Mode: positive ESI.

add_spectrum(spectrum=1, parent_mz=254.1393, charge="1+", peaks={95.0494: (100, "C6H7O+ loss of C7H13NO3"), 111.0443: (5, "C6H7O2+ loss of C7H13NO2"), 113.0599: 3, 121.0287: 3, 153.0550: (11, "C8H9O3+ loss of C5H11NO"), 155.0706: (10, "C8H11O3+ loss of C5H9NO"), 194.1178: (9, "C11H16NO2+ loss of C2H4O2"), 222.1131: (23, "C12H16NO3+ loss of CH4O"), 240.1236: 4, 254.1393: (34, "C13H20NO4+ precursor")})
Assignment: Ion formula C13H20NO4+; adduct and structure open. It comes off at 6.5 min.

add_spectrum(spectrum=2, parent_mz=349.2019, charge="1+", peaks={81.0703: (17, "C6H9+"), 93.0701: (17, "C7H9+"), 95.0494: (33, "C6H7O+"), 107.0858: (24, "C8H11+"), 109.0651: (28, "C7H9O+"), 119.0858: (20, "C9H11+"), 125.0601: (18, "C7H9O2+"), 145.1017: (24, "C11H13+"), 149.0602: (21, "C9H9O2+"), 165.1278: (100, "C11H17O+ loss of C9H12O4"), 167.0709: (21, "C9H11O3+ loss of C11H18O2"), 331.1548: 19, 331.1917: (34, "C20H27O4+ loss of H2O"), 349.2018: (97, "C20H29O5+ precursor")})
Assignment: Ion formula C20H29O5+; adduct and structure open. It comes off at 6.6 min.

add_spectrum(spectrum=3, parent_mz=237.1492, charge="1+", peaks={119.0858: (6, "C9H11+ loss of C5H10O3"), 131.0858: (6, "C10H11+ loss of C4H10O3"), 133.1014: (6, "C10H13+ loss of C4H8O3"), 135.0807: (6, "C9H11O+ loss of C5H10O2"), 137.0600: (6, "C8H9O2+ loss of C6H12O"), 159.1173: (16, "C12H15+ loss of C2H6O3"), 161.0965: (9, "C11H13O+ loss of C3H8O2"), 163.0757: (13, "C10H11O2+ loss of C4H10O"), 177.0914: (7, "C11H13O2+ loss of C3H8O"), 177.1276: (10, "C12H17O+ loss of C2H4O2"), 181.0863: 7, 201.1278: (6, "C14H17O+ loss of 2 H2O"), 219.1385: (23, "C14H19O2+ loss of H2O"), 237.1489: (100, "C14H21O3+ precursor")})
Assignment: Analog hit: parthenolide | C=C1C(=O)OC2C1CCC(C)=CCCC1(C)OC21 | [M+H]+ | delta -12.0000 | -C. Ion C14H21O3+, neutral C14H20O3. Treat the relationship as a lead only. It comes off at 6.2 min.

add_spectrum(spectrum=4, parent_mz=317.1500, charge="1+", peaks={107.0859: (8, "C8H11+"), 122.0603: (69, "C7H8NO+ loss of C10H13NO3"), 150.0554: (100, "C8H8NO2+ loss of C9H13NO2"), 182.0819: (9, "C9H12NO3+ loss of C8H9NO"), 227.0492: 7, 229.1345: (75, "C14H17N2O+ loss of C3H4O3"), 243.1142: (15, "C14H15N2O2+ loss of C3H6O2"), 255.1499: (15, "C16H19N2O+ loss of CH2O3"), 257.1294: (68, "C15H17N2O2+ loss of C2H4O2"), 271.1449: (42, "C16H19N2O2+ loss of CH2O2"), 285.1240: (26, "C16H17N2O3+ loss of CH4O"), 289.1549: (41, "C16H21N2O3+ loss of CO"), 299.1386: (22, "C17H19N2O3+ loss of H2O"), 317.1482: (29, "C17H21N2O4+ precursor")})
Assignment: C17H21N2O4+; most likely C17H20N2O4 as [M+H]+. No structure assigned. It comes off at 6.2 min.

add_spectrum(spectrum=5, parent_mz=357.2872, charge="1+", peaks={81.0703: (6, "C6H9+"), 95.0857: (10, "C7H11+"), 109.1014: (6, "C8H13+"), 154.1594: (6, "C10H20N+"), 168.1751: (31, "C11H22N+ loss of C7H15N3O3"), 193.1704: (11, "C12H21N2+ loss of C6H16N2O3"), 210.1837: 12, 252.2077: (11, "C14H26N3O+ loss of C4H11NO2"), 270.2072: (17, "C15H28NO3+ loss of C3H9N3"), 270.2434: (13, "C16H32NO2+ loss of C2H5N3O"), 295.2383: (7, "C17H31N2O2+ loss of CH6N2O"), 297.2653: (8, "C16H33N4O+ loss of C2H4O2"), 340.2605: (7, "C18H34N3O3+ loss of NH3"), 357.2867: (100, "C18H37N4O3+ precursor")})
Assignment: C18H37N4O3+ fits the precursor and fragments; [M+H]+ of C18H36N4O3. Structure not assigned. It comes off at 6.6 min.

add_spectrum(spectrum=6, parent_mz=279.1597, charge="1+", peaks={95.0493: (24, "C6H7O+ loss of C10H16O3"), 107.0857: (11, "C8H11+ loss of C8H12O4"), 109.0650: (16, "C7H9O+ loss of C9H14O3"), 115.0392: (30, "C5H7O3+ loss of C11H16O"), 119.0857: (6, "C9H11+ loss of C7H12O4"), 145.1014: (7, "C11H13+ loss of C5H10O4"), 147.1171: (9, "C11H15+ loss of C5H8O4"), 159.0809: (6, "C11H11O+ loss of C5H12O3"), 165.1278: (100, "C11H17O+ loss of C5H6O3"), 173.0965: (7, "C12H13O+ loss of C4H10O3"), 187.1121: (7, "C13H15O+ loss of C3H8O3"), 205.0860: (12, "C12H13O3+ loss of C4H10O"), 261.1490: (10, "C16H21O3+ loss of H2O"), 279.1595: (32, "C16H23O4+ precursor")})
Assignment: Ion formula C16H23O4+; adduct and structure open. It comes off at 6.4 min.

add_spectrum(spectrum=7, parent_mz=170.1180, charge="1+", peaks={82.0291: (9, "C4H4NO+ loss of C5H12O"), 91.0545: (7, "C7H7+ loss of C2H9NO2"), 93.0702: (39, "C7H9+ loss of C2H7NO2"), 95.0858: (13, "C7H11+ loss of C2H5NO2"), 96.0447: (29, "C5H6NO+ loss of C4H10O"), 111.0444: (23, "C6H7O2+ loss of C3H9N"), 120.0811: (5, "C8H10N+ loss of CH6O2"), 121.0651: (21, "C8H9O+ loss of CH7NO"), 125.0965: (16, "C8H13O+ loss of CH3NO"), 138.0917: (39, "C8H12NO+ loss of CH4O"), 142.1231: (6, "C8H16NO+ loss of CO"), 152.1073: (6, "C9H14NO+ loss of H2O"), 153.0915: (100, "C9H13O2+ loss of NH3"), 170.1180: (68, "C9H16NO2+ precursor")})
Assignment: Ion formula C9H16NO2+; adduct and structure open. It comes off at 6.0 min.

add_spectrum(spectrum=8, parent_mz=311.1494, charge="1+", peaks={107.0858: (58, "C8H11+"), 109.0651: (51, "C7H9O+"), 145.1016: (57, "C11H13+ loss of C5H10O6"), 173.0965: (64, "C12H13O+ loss of C4H10O5"), 187.1120: (54, "C13H15O+ loss of C3H8O5"), 191.1072: (49, "C12H15O2+ loss of C4H8O4"), 205.1230: (49, "C13H17O2+ loss of C3H6O4"), 215.1074: (48, "C14H15O2+ loss of C2H8O4"), 219.1022: (51, "C13H15O3+ loss of C3H8O3"), 233.1176: (100, "C14H17O3+ loss of C2H6O3"), 265.1439: (62, "C15H21O4+ loss of CH2O2"), 279.1580: 52, 293.1387: (51, "C16H21O5+ loss of H2O"), 311.1479: (70, "C16H23O6+ precursor")})
Assignment: C16H23O6+; most likely C16H22O6 as [M+H]+. No structure assigned. It comes off at 6.5 min.

add_spectrum(spectrum=9, parent_mz=305.0627, charge="1+", peaks={84.0447: (6, "C4H6NO+"), 112.0396: (17, "C5H6NO2+ loss of C6H11NO2S2"), 140.0168: (23, "C6H6NOS+ loss of C5H11NO3S"), 142.0326: (9, "C6H8NOS+ loss of C5H9NO3S"), 144.0659: (18, "C6H10NO3+ loss of C5H7NOS2"), 156.0660: (7, "C7H10NO3+ loss of C4H7NOS2"), 168.0118: (7, "C7H6NO2S+ loss of C4H11NO2S"), 188.0202: (6, "C7H10NOS2+ loss of C4H7NO3"), 211.0720: (8, "C9H11N2O4+ loss of C2H6S2"), 213.0670: 7, 245.0942: 8, 255.0771: 22, 257.0597: (100, "C10H13N2O4S+ loss of CH4S"), 273.0879: 23})
Assignment: Ion formula C11H17N2O4S2+; adduct and structure open. It comes off at 6.0 min.

add_spectrum(spectrum=10, parent_mz=225.1492, charge="1+", peaks={99.0443: (8, "C5H7O2+ loss of C8H14O"), 107.0858: (26, "C8H11+ loss of C5H10O3"), 119.0859: (10, "C9H11+ loss of C4H10O3"), 121.1015: (8, "C9H13+ loss of C4H8O3"), 123.0807: (100, "C8H11O+ loss of C5H10O2"), 123.1170: (16, "C9H15+ loss of C4H6O3"), 125.0964: (9, "C8H13O+ loss of C5H8O2"), 137.0965: (20, "C9H13O+ loss of C4H8O2"), 147.0808: (9, "C10H11O+ loss of C3H10O2"), 147.1172: (23, "C11H15+ loss of C2H6O3"), 149.0965: (24, "C10H13O+ loss of C3H8O2"), 165.0915: (11, "C10H13O2+ loss of C3H8O"), 167.1071: (41, "C10H15O2+ loss of C3H6O"), 189.1278: (11, "C13H17O+ loss of 2 H2O")})
Assignment: Ion formula C13H21O3+; adduct and structure open. It comes off at 6.3 min.

add_spectrum(spectrum=11, parent_mz=288.1800, charge="1+", peaks={96.0810: (27, "C6H10N+ loss of C8H16O5"), 111.0443: (9, "C6H7O2+ loss of C8H19NO3"), 114.0916: (88, "C6H12NO+ loss of C8H14O4"), 129.0912: (18, "C7H13O2+ loss of C7H13NO3"), 146.1178: (9, "C7H16NO2+ loss of C7H10O3"), 165.0916: 7, 178.1232: (7, "C11H16NO+ loss of C3H10O4"), 182.1180: (100, "C10H16NO2+ loss of C4H10O3"), 206.1180: (22, "C12H16NO2+ loss of C2H10O3"), 214.1443: (88, "C11H20NO3+ loss of C3H6O2"), 224.1288: (40, "C12H18NO3+ loss of C2H8O2"), 228.1602: (14, "C12H22NO3+ loss of C2H4O2"), 256.1548: (40, "C13H22NO4+ loss of CH4O"), 288.1806: (9, "C14H26NO5+ precursor")})
Assignment: C14H26NO5+; most likely C14H25NO5 as [M+H]+. No structure assigned. Likely class: Fatty Acyls. It comes off at 6.1 min.
Structure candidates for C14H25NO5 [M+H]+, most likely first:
- COC(=O)CCCCCNC(=O)CCCCCC(=O)O (in silico) (10%)
- COC(=O)CCCCCNC(=O)CCCCC(=O)OC (in silico) (5%)
- not listed (85%)

add_spectrum(spectrum=12, parent_mz=300.1810, charge="1+", peaks={85.0287: (6, "C4H5O2+"), 107.0857: (10, "C8H11+ loss of C7H15NO5"), 113.0599: (9, "C6H9O2+ loss of C9H17NO3"), 125.0963: (5, "C8H13O+ loss of C7H13NO4"), 155.1069: (5, "C9H15O2+ loss of C6H11NO3"), 181.0863: (23, "C10H13O3+ loss of C5H13NO2"), 181.1223: (10, "C11H17O2+ loss of C4H9NO3"), 205.1227: (7, "C13H17O2+ loss of C2H9NO3"), 207.1020: (10, "C12H15O3+ loss of C3H11NO2"), 223.1334: (37, "C13H19O3+ loss of C2H7NO2"), 225.1127: (26, "C12H17O4+ loss of C3H9NO"), 247.1333: (7, "C15H19O3+ loss of 2 H2O + NH3"), 265.1437: (37, "C15H21O4+ loss of H2O + NH3"), 283.1542: (100, "C15H23O5+ loss of NH3")})
Assignment: C15H26NO5+; most likely C15H22O5 as [M+NH4]+. No structure assigned. It comes off at 6.6 min.

add_spectrum(spectrum=13, parent_mz=347.1612, charge="1+", peaks={210.0918: (6, "C14H12NO+ loss of C4H11NO4"), 212.1098: 4, 227.1194: 13, 238.0870: (4, "C15H12NO2+ loss of C3H11NO3"), 240.0886: 5, 241.0979: (59, "C14H13N2O2+ loss of C4H10O3"), 255.1134: (100, "C15H15N2O2+ loss of C3H8O3"), 283.1082: (93, "C16H15N2O3+ loss of C2H8O2"), 287.1393: (12, "C16H19N2O3+ loss of C2H4O2"), 315.1343: (23, "C17H19N2O4+ loss of CH4O")})
Assignment: C18H23N2O5+; most likely C18H22N2O5 as [M+H]+. No structure assigned. It comes off at 6.4 min.

add_spectrum(spectrum=14, parent_mz=267.1597, charge="1+", peaks={119.0858: (22, "C9H11+ loss of C6H12O4"), 123.0807: (15, "C8H11O+ loss of C7H12O3"), 133.0651: (19, "C9H9O+ loss of C6H14O3"), 147.0808: (23, "C10H11O+ loss of C5H12O3"), 149.0602: (19, "C9H9O2+ loss of C6H14O2"), 149.0965: (19, "C10H13O+ loss of C5H10O3"), 151.0758: (63, "C9H11O2+ loss of C6H12O2"), 175.0758: 32, 189.1278: (28, "C13H17O+ loss of C2H6O3"), 193.0864: (87, "C11H13O3+ loss of C4H10O"), 213.1279: (55, "C15H17O+ loss of 3 H2O"), 231.1385: (46, "C15H19O2+ loss of 2 H2O"), 235.0968: 16, 249.1491: (100, "C15H21O3+ loss of H2O")})
Assignment: Ion formula C15H23O4+; adduct and structure open. It comes off at 6.6 min.

add_spectrum(spectrum=15, parent_mz=251.1647, charge="1+", peaks={107.0858: (21, "C8H11+ loss of C7H12O3"), 131.0858: (19, "C10H11+ loss of C5H12O3"), 135.0807: (38, "C9H11O+ loss of C6H12O2"), 145.1015: (18, "C11H13+ loss of C4H10O3"), 151.0758: (20, "C9H11O2+ loss of C6H12O"), 159.1172: (32, "C12H15+ loss of C3H8O3"), 163.1122: (18, "C11H15O+ loss of C4H8O2"), 173.1329: (35, "C13H17+ loss of C2H6O3"), 175.1122: (21, "C12H15O+ loss of C3H8O2"), 177.1279: (45, "C12H17O+ loss of C3H6O2"), 191.1435: (51, "C13H19O+ loss of C2H4O2"), 219.1386: (62, "C14H19O2+ loss of CH4O"), 233.1541: (18, "C15H21O2+ loss of H2O"), 251.1647: (100, "C15H23O3+ precursor")})
Assignment: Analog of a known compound (CC(C(=O)O)=C1CCC2(C)CCC(=O)C(C)C2C1=O); mass difference -13.9793, +H2 -O. Ion C15H23O3+, neutral C15H22O3. Reads as a carbonyl reduced to CH2. The formula is firmer than the structure. It comes off at 6.7 min.

add_spectrum(spectrum=16, parent_mz=325.1653, charge="1+", peaks={81.0702: (32, "C6H9+"), 109.0651: (34, "C7H9O+"), 121.0651: (23, "C8H9O+"), 127.0757: (100, "C7H11O2+ loss of C10H14O4"), 139.0758: (28, "C8H11O2+ loss of C9H14O4"), 149.0601: (24, "C9H9O2+ loss of C8H16O4"), 177.0914: (24, "C11H13O2+ loss of C6H12O4"), 187.1122: (24, "C13H15O+ loss of C4H10O5"), 229.1228: (25, "C15H17O2+ loss of C2H8O4"), 233.1176: (60, "C14H17O3+ loss of C3H8O3"), 247.1336: (39, "C15H19O3+ loss of C2H6O3"), 275.1283: (41, "C16H19O4+ loss of CH6O2"), 307.1544: (33, "C17H23O5+ loss of H2O"), 325.1647: (33, "C17H25O6+ precursor")})
Assignment: C17H25O6+; most likely C17H24O6 as [M+H]+. No structure assigned. It comes off at 6.6 min.

add_spectrum(spectrum=17, parent_mz=358.1506, charge="1+", peaks={117.0549: (46, "C5H9O3+"), 149.0238: (100, "C8H5O3+"), 207.0658: (24, "C11H11O4+ loss of C5H13NO4"), 323.1122: (10, "C16H19O7+ loss of H2O + NH3"), 323.1495: 4})
Assignment: C16H24NO8+; most likely C16H20O8 as [M+NH4]+. No structure assigned. Likely class: Benzene and substituted derivatives. It comes off at 6.5 min.

add_spectrum(spectrum=18, parent_mz=279.1600, charge="1+", peaks={95.0857: (7, "C7H11+ loss of C9H12O4"), 107.0857: (8, "C8H11+ loss of C8H12O4"), 119.0858: (8, "C9H11+ loss of C7H12O4"), 145.1015: (8, "C11H13+ loss of C5H10O4"), 153.0551: (15, "C8H9O3+ loss of C8H14O"), 173.0962: (8, "C12H13O+ loss of C4H10O3"), 201.0914: (8, "C13H13O2+ loss of C3H10O2"), 219.1020: (8, "C13H15O3+ loss of C3H8O"), 219.1385: (11, "C14H19O2+ loss of C2H4O2"), 237.1491: (18, "C14H21O3+ loss of C2H2O"), 247.1328: (7, "C15H19O3+ loss of CH4O"), 261.1487: (10, "C16H21O3+ loss of H2O"), 261.9928: 12, 279.1587: (100, "C16H23O4+ precursor")})
Assignment: Ion formula C16H23O4+; adduct and structure open. It comes off at 6.7 min.

add_spectrum(spectrum=19, parent_mz=295.1543, charge="1+", peaks={99.0443: (10, "C5H7O2+ loss of C11H16O3"), 107.0858: 3, 111.0806: (5, "C7H11O+ loss of C9H12O4"), 125.0963: 3, 127.0392: (100, "C6H7O3+ loss of C10H16O2"), 137.0236: (6, "C7H5O3+ loss of C9H18O2"), 161.0965: 3, 203.1070: 4, 217.1226: 3, 221.1178: (12, "C13H17O3+ loss of C3H6O2"), 263.1282: (12, "C15H19O4+ loss of CH4O"), 277.1440: 4, 295.1535: (9, "C16H23O5+ precursor")})
Assignment: C16H23O5+; most likely C16H22O5 as [M+H]+. No structure assigned. It comes off at 6.3 min.

add_spectrum(spectrum=20, parent_mz=196.1337, charge="1+", peaks={94.0654: 3, 136.0758: (7, "C8H10NO+ loss of C3H8O"), 150.0916: (9, "C9H12NO+ loss of C2H6O"), 150.1273: 2, 164.0709: 8, 164.1072: (5, "C10H14NO+ loss of CH4O"), 178.1231: (70, "C11H16NO+ loss of H2O"), 196.1337: (100, "C11H18NO2+ precursor")})
Assignment: Ion formula C11H18NO2+; adduct and structure open. It comes off at 6.0 min.

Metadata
Source given for the study: environmental samples
Mass spectrometer: Q Exactive
Preparation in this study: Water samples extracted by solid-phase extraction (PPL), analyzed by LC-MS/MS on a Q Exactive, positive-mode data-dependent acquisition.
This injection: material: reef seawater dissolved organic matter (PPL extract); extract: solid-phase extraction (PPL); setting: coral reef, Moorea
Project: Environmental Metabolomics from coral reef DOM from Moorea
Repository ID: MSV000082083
